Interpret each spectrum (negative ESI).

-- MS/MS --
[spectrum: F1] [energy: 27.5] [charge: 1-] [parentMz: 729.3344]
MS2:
523.2916 | 999 C28H43O9-
481.2809 | 639 C26H41O8-
59.0139 | 314 C2H3O2-
71.0139 | 96 C3H3O2-
524.2950 | 94
301.2179 | 91 C20H29O2-
73.0295 | 79 C3H5O2-
101.0245 | 73 C4H5O3-
89.0245 | 69 C3H5O3-
482.2840 | 61
303.2331 | 56 C20H31O2-
319.2280 | 49 C20H31O3-
463.2713 | 45 C26H39O7-
ID: Likely formula C35H54O16 ([M-H]-, ion C35H53O16-). Likely class: Prenol lipids.

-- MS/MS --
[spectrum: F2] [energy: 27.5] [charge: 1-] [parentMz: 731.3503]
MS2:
483.2966 | 999 C26H43O8-
59.0138 | 165 C2H3O2-
319.2278 | 99 C20H31O3-
484.3000 | 71
ID: Likely formula C35H56O16 ([M-H]-, ion C35H55O16-). Likely class: Prenol lipids.

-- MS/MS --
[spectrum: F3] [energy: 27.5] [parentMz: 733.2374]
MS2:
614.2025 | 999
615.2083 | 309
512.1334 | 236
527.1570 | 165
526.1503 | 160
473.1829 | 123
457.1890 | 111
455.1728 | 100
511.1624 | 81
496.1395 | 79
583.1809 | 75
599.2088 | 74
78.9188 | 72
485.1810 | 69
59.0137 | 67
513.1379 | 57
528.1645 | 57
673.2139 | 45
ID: Unassigned.

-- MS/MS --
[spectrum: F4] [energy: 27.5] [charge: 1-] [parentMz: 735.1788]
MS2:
353.1032 | 999 C20H17O6-
338.0798 | 212 C19H14O6-•
279.0665 | 199 C17H11O4-
323.0561 | 183 C18H11O6-
251.0717 | 107 C16H11O3-
71.0139 | 99 C3H3O2-
115.0039 | 96 C4H3O4-
295.0609 | 77 C17H11O5-
294.0901 | 72
322.0849 | 65
263.0716 | 60 C17H11O3-
575.1769 | 47 C28H31O13-
354.1071 | 40
ID: Tentative composition C33H35O19-.

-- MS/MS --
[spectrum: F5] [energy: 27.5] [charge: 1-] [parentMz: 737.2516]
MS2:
373.1141 | 999 C16H21O10-
123.0454 | 550 C7H7O2-
211.0614 | 505 C10H11O5-
167.0715 | 403 C9H11O3-
149.0609 | 341 C9H9O2-
59.0138 | 258 C2H3O2-
69.0346 | 183 C4H5O-
71.0139 | 151 C3H3O2-
113.0246 | 143 C5H5O3-
89.0245 | 105 C3H5O3-
121.0660 | 98 C8H9O-
95.0502 | 58 C6H7O-
81.0346 | 51 C5H5O-
87.0088 | 49 C3H3O3-
101.0244 | 49 C4H5O3-
ID: Tentative composition C31H45O20-.

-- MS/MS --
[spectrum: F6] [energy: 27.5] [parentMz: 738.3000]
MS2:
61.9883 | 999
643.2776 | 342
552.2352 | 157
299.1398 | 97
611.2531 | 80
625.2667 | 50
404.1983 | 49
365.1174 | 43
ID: Unassigned.

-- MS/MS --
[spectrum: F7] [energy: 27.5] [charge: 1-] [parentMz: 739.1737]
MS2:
85.0296 | 999 C4H5O2-
191.0198 | 569 C6H7O7-
209.0302 | 244 C6H9O8-
385.0772 | 163 C16H17O11-
57.0345 | 119 C3H5O-
147.0302 | 100 C5H7O5-
129.0195 | 97 C5H5O4-
59.0138 | 66 C2H3O2-
191.0565 | 63 C7H11O6-
71.0139 | 56 C3H3O2-
111.0090 | 50 C5H3O3-
ID: Tentative composition C32H35O20-.

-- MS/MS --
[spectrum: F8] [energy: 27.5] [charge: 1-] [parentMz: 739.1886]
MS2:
85.0296 | 999 C4H5O2-
129.0196 | 238 C5H5O4-
134.0376 | 222 C8H6O2-•
193.0507 | 191 C10H9O4-
57.0346 | 137 C3H5O-
111.0089 | 109 C5H3O3-
173.0092 | 107 C6H5O6-
147.0300 | 92 C5H7O5-
191.0201 | 89 C6H7O7-
353.1031 | 70 C20H17O6-
367.0676 | 69 C16H15O10-
323.0808 | 49
83.0140 | 45 C4H3O2-
175.0403 | 42 C10H7O3-
269.0455 | 40 C15H9O5-
ID: Likely formula C36H36O17 ([M-H]-, ion C36H35O17-).

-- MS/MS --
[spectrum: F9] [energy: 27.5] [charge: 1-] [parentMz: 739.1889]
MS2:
85.0296 | 999 C4H5O2-
129.0196 | 233 C5H5O4-
134.0377 | 175 C8H6O2-•
193.0508 | 170 C10H9O4-
57.0345 | 143 C3H5O-
111.0089 | 115 C5H3O3-
173.0093 | 111 C6H5O6-
147.0301 | 103 C5H7O5-
353.1041 | 80 C20H17O6-
191.0199 | 75 C6H7O7-
83.0140 | 46 C4H3O2-
160.0170 | 44
367.0664 | 44 C16H15O10-
ID: Likely formula C36H36O17 ([M-H]-, ion C36H35O17-).

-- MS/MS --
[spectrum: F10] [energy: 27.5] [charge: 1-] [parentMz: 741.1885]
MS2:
741.1890 | 999 precursor
152.0116 | 906 C7H4O4-•
579.1356 | 577 C26H27O15-
108.0218 | 568 C6H4O2-•
417.1039 | 519 C17H21O12-
135.0454 | 391 C8H7O2-
109.0297 | 257 C6H5O2-
179.0349 | 234 C9H7O4-
161.0246 | 168 C9H5O3-
85.0294 | 123 C4H5O2-
241.0716 | 72 C11H13O6-
133.0296 | 69 C8H5O2-
153.0187 | 65 C7H5O4-
300.0278 | 60
96.9602 | 55
71.0138 | 50 C3H3O2-
580.1400 | 49
191.0201 | 48 C6H7O7-
ID: Likely formula C32H38O20 ([M-H]-, ion C32H37O20-).

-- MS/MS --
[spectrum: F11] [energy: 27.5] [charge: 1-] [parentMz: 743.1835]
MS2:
85.0296 | 999 C4H5O2-
191.0199 | 462 C6H7O7-
147.0301 | 155 C5H7O5-
57.0345 | 114 C3H5O-
59.0138 | 94 C2H3O2-
129.0196 | 93 C5H5O4-
111.0089 | 55 C5H3O3-
71.0139 | 54 C3H3O2-
83.0139 | 40 C4H3O2-
ID: Likely formula C35H36O18 ([M-H]-, ion C35H35O18-).

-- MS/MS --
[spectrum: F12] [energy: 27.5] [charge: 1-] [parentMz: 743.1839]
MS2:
85.0296 | 999 C4H5O2-
129.0196 | 449 C5H5O4-
197.0457 | 162 C9H9O5-
57.0345 | 146 C3H5O-
111.0089 | 118 C5H3O3-
191.0199 | 105 C6H7O7-
173.0093 | 103 C6H5O6-
121.0297 | 95 C7H5O2-
147.0301 | 93 C5H7O5-
353.1034 | 85 C20H17O6-
327.0727 | 84 C14H15O9-
265.0718 | 60 C13H13O6-
153.0558 | 56 C8H9O3-
341.1028 | 48 C19H17O6-
83.0139 | 45 C4H3O2-
ID: Likely formula C35H36O18 ([M-H]-, ion C35H35O18-).

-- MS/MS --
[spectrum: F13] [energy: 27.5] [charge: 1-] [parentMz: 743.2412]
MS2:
59.0138 | 999 C2H3O2-
71.0138 | 369 C3H3O2-
553.2307 | 317 C27H37O12-
101.0244 | 308 C4H5O3-
161.0245 | 295 C9H5O3-
613.2503 | 287 C29H41O14-
571.2406 | 271 C27H39O13-
73.0295 | 199 C3H5O2-
85.0297 | 195 C4H5O2-
113.0245 | 188 C5H5O3-
161.0459 | 177 C6H9O5-
61.9883 | 131
133.0297 | 122 C8H5O2-
83.0138 | 115 C4H3O2-
135.0453 | 113 C8H7O2-
99.0089 | 101 C4H3O3-
247.1340 | 100 C15H19O3-
125.0244 | 94 C6H5O3-
ID: Tentative composition C33H43O19-.

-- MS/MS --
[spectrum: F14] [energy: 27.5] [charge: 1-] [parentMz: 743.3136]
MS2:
495.2604 | 999 C26H39O9-
699.3238 | 610 C34H51O15-
59.0139 | 149 C2H3O2-
85.0297 | 124 C4H5O2-
303.1968 | 109 C19H27O3-
496.2630 | 94
700.3257 | 80
71.0138 | 74 C3H3O2-
161.0246 | 74 C9H5O3-
315.1954 | 61
333.2079 | 59 C20H29O4-
285.1859 | 55 C19H25O2-
ID: Likely formula C35H52O17 ([M-H]-, ion C35H51O17-).

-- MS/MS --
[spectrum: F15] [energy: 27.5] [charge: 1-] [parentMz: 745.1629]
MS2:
197.0456 | 999 C9H9O5-
85.0296 | 512 C4H5O2-
129.0196 | 495 C5H5O4-
182.0222 | 364 C8H6O5-•
121.0297 | 265 C7H5O2-
111.0089 | 188 C5H3O3-
134.0375 | 182 C8H6O2-•
175.0401 | 181 C10H7O3-
153.0558 | 166 C8H9O3-
160.0167 | 164
166.9986 | 150
123.0089 | 147
233.0820 | 121 C13H13O4-
57.0345 | 115 C3H5O-
83.0140 | 104 C4H3O2-
138.0324 | 104 C7H6O3-•
193.0508 | 96 C10H9O4-
265.0717 | 82 C13H13O6-
ID: C34H33O19- fits the precursor and fragments; [M-H]- of C34H34O19. Structure not assigned.

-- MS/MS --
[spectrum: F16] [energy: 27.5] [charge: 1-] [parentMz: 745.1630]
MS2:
197.0456 | 999 C9H9O5-
85.0296 | 413 C4H5O2-
182.0223 | 333 C8H6O5-•
129.0196 | 261 C5H5O4-
121.0296 | 259 C7H5O2-
233.0819 | 244 C13H13O4-
175.0401 | 241 C10H7O3-
134.0375 | 212 C8H6O2-•
111.0089 | 203 C5H3O3-
153.0560 | 181 C8H9O3-
160.0169 | 179
193.0507 | 166 C10H9O4-
123.0090 | 153
166.9988 | 142
83.0140 | 107 C4H3O2-
261.0767 | 104 C14H13O5-
138.0325 | 97
265.0721 | 94 C13H13O6-
ID: Best formula C34H34O19 as [M-H]-; not identified further.

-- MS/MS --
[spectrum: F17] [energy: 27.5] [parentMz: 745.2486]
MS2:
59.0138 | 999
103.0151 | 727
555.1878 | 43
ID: Not annotated.

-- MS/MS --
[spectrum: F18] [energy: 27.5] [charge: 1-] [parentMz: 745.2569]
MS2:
59.0138 | 999 C2H3O2-
101.0245 | 379 C4H5O3-
71.0138 | 345 C3H3O2-
73.0295 | 345 C3H5O2-
113.0246 | 241 C5H5O3-
615.2670 | 240 C29H43O14-
231.1392 | 228 C15H19O2-
161.0456 | 208 C6H9O5-
263.0775 | 205 C10H15O8-
221.0668 | 186 C8H13O7-
203.0561 | 170 C8H11O6-
85.0296 | 158 C4H5O2-
83.0139 | 135 C4H3O2-
89.0245 | 102 C3H5O3-
657.2764 | 101 C31H45O15-
179.0560 | 97 C6H11O6-
141.0923 | 95 C8H13O2-
107.0504 | 87 C7H7O-
ID: Composition C33H45O19-; not identified further.

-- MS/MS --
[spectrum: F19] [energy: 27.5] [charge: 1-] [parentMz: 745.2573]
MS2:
59.0139 | 999 C2H3O2-
101.0245 | 324 C4H5O3-
71.0139 | 323 C3H3O2-
73.0295 | 310 C3H5O2-
615.2658 | 288 C29H43O14-
113.0246 | 226 C5H5O3-
85.0296 | 158 C4H5O2-
161.0457 | 149 C6H9O5-
263.0774 | 133 C10H15O8-
203.0564 | 123 C8H11O6-
89.0245 | 121 C3H5O3-
221.0668 | 116 C8H13O7-
231.1393 | 113 C15H19O2-
179.0562 | 101 C6H11O6-
657.2766 | 98 C31H45O15-
83.0140 | 97 C4H3O2-
125.0246 | 81 C6H5O3-
573.2559 | 77 C27H41O13-
ID: Composition C33H45O19-; not identified further.

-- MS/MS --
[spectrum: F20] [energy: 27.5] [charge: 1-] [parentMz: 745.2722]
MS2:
59.0138 | 999 C2H3O2-
89.0245 | 756 C3H5O3-
71.0139 | 565 C3H3O2-
162.0324 | 310 C9H6O3-•
101.0245 | 289 C4H5O3-
119.0351 | 286 C4H7O4-
113.0247 | 242 C5H5O3-
177.0559 | 178 C10H9O3-
85.0296 | 168 C4H5O2-
179.0561 | 139 C6H11O6-
497.2772 | 110
181.0508 | 98 C9H9O4-
136.0169 | 97
166.0272 | 87
151.0403 | 86 C8H7O3-
145.0297 | 80 C9H5O2-
387.1447 | 67 C21H23O7-
547.1982 | 67 C31H31O9-
ID: Likely formula C37H46O16 ([M-H]-, ion C37H45O16-). Likely class: Lignan glycosides.

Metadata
Source given for the study: Leonurus japonicus
Acquired on: Q Exactive
Data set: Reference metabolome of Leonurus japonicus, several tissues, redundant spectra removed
